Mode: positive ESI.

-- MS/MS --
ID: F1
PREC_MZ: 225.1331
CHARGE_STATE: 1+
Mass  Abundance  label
83.0491  100  C5H7O+
87.0440  10  C4H7O2+
89.0595  17  C4H9O2+
101.0595  44  C5H9O2+
115.0752  8  C6H11O2+
119.0700  9  C5H11O3+
127.0752  26  C7H11O2+ (C2H10O4 lost)
145.0855  6  C7H13O3+ (C2H8O3 lost)
159.0912  8
180.0413  11
181.0714  12  C6H13O6+ (C3H8 lost)
193.0489  7
207.1221  8  C9H19O5+ (H2O lost)
225.1302  39
Result: C9H21O6+; most likely C9H20O6 as [M+H]+. No structure assigned. Class: Organooxygen compounds. Estimated probability 0.95. Eluted at 28 s.

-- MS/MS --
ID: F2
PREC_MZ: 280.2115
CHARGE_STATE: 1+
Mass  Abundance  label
84.0806  7  C5H10N+
87.0440  9  C4H7O2+
110.0963  5  C7H12N+
120.0805  5  C8H10N+
128.1067  24  C7H14NO+
132.0654  5  C5H10NO3+
146.0809  4  C6H12NO3+
146.1174  13  C7H16NO2+
174.0760  7
186.1484  7  C10H20NO2+ (C3H10O3 lost)
204.1590  67  C10H22NO3+ (C3H8O2 lost)
234.1118  4
262.2009  24  C13H28NO4+ (H2O lost)
280.2114  100  C13H30NO5+ (precursor)
Result: C13H30NO5+; most likely C13H29NO5 as [M+H]+. No structure assigned. Estimated probability 0.89. Eluted at 33 s.

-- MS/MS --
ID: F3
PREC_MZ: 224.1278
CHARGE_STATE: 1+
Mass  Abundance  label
120.0806  6  C8H10N+
136.0758  2
164.1068  75  C10H14NO+ (C2H4O2 lost)
178.0722  2
178.0862  4  C10H12NO2+ (C2H6O lost)
178.1224  2
180.1020  4  C10H14NO2+ (C2H4O lost)
187.0931  4
188.1065  3  C12H14NO+ (2 H2O lost)
196.0963  2
206.0809  3
206.1173  8  C12H16NO2+ (H2O lost)
206.1540  4
224.1280  100  C12H18NO3+ (precursor)
Result: The ion is C12H18NO3+. Estimated probability 0.92. Eluted at 38 s.

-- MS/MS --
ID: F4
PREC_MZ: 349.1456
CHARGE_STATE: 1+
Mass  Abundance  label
173.0787  1  C6H14NaO4+
199.0933  3  C8H16NaO4+
217.1040  3  C8H18NaO5+
243.0825  1  C9H16NaO6+
243.1194  14  C10H20NaO5+
257.0993  2  C10H18NaO6+ (C3H8O3 lost)
259.1138  1  C10H20NaO6+ (C3H6O3 lost)
287.1458  12  C12H24NaO6+ (CH2O3 lost)
301.1237  2
305.1205  1  C11H22NaO8+ (C2H4O lost)
331.1331  1
349.1458  100  C13H26NaO9+ (precursor)
Result: C13H26NaO9+; most likely C13H26O9 as [M+Na]+. No structure assigned. Estimated probability 0.95. Eluted at 61 s.
Chance of each structure for C13H26O9 [M+Na]+: O=C(O)OCCOCCOCCOCCOCCOCCO (16%) | something else (84%)

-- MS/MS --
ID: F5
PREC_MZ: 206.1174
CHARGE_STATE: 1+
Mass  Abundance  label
76.0758  1
81.0573  2
122.0358  2
137.0595  64  C8H9O2+ (C4H7N lost)
148.0443  2
148.0758  1
188.1289  2
191.0937  16  C11H13NO2+•
206.1172  100  C12H16NO2+ (precursor)
Result: The ion is C12H16NO2+. Estimated probability 0.97. Eluted at 74 s.

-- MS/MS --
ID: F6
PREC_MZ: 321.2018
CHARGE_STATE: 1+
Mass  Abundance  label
88.0391  12  C3H6NO2+
95.0489  2
99.0439  46  C5H7O2+
100.1119  40  C6H14N+
117.0544  5  C5H9O3+
126.0912  4
143.1177  35  C7H15N2O+
161.0806  40  C7H13O4+
170.1173  54  C9H16NO2+
187.1437  100  C9H19N2O2+
205.1554  5  C9H21N2O3+
259.1662  3
303.1407  46
321.2018  78  C14H29N2O6+ (precursor)
Result: C14H29N2O6+; most likely C14H28N2O6 as [M+H]+. No structure assigned. Estimated probability 0.95. Eluted at 115 s.

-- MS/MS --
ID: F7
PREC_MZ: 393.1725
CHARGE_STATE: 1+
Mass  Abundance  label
173.0771  1
199.0932  1  C8H16NaO4+
215.0878  1  C8H16NaO5+
217.1032  1  C8H18NaO5+
227.1259  1  C10H20NaO4+
243.0939  1
243.1196  10  C10H20NaO5+
257.0983  1  C10H18NaO6+
287.1128  1  C13H19O7+
287.1455  15  C12H24NaO6+
331.1372  1
331.1712  6  C14H28NaO7+ (CH2O3 lost)
349.1467  1  C13H26NaO9+ (C2H4O lost)
393.1723  100  C15H30NaO10+ (precursor)
Result: C15H30NaO10+; most likely C15H30O10 as [M+Na]+. No structure assigned. Estimated probability 0.97. Eluted at 123 s.
Chance of each structure for C15H30O10 [M+Na]+: O=C(O)OCCOCCOCCOCCOCCOCCOCCO (11%) | O=C(O)C(O)COCCOCCOCCOCCOCCOCCO (in silico) (7%) | something else (82%)

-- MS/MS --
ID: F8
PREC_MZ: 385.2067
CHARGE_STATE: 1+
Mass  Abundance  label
83.0491  27  C5H7O+
87.0438  4  C4H7O2+
89.0597  6  C4H9O2+
99.0439  42  C5H7O2+
101.0595  2
109.0645  2
113.0594  5  C6H9O2+
115.0753  1
117.0544  100  C5H9O3+
127.0751  14  C7H11O2+
129.0543  2
133.0860  2
161.0808  4
261.1328  2
Result: Tentative composition C16H33O10+. Estimated probability 0.52. Eluted at 137 s.

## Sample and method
Species named by the depositors: Homo sapiens
Instrument: Q Exactive
Run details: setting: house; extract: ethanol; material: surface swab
Title: Homechem LCMS data
Keywords: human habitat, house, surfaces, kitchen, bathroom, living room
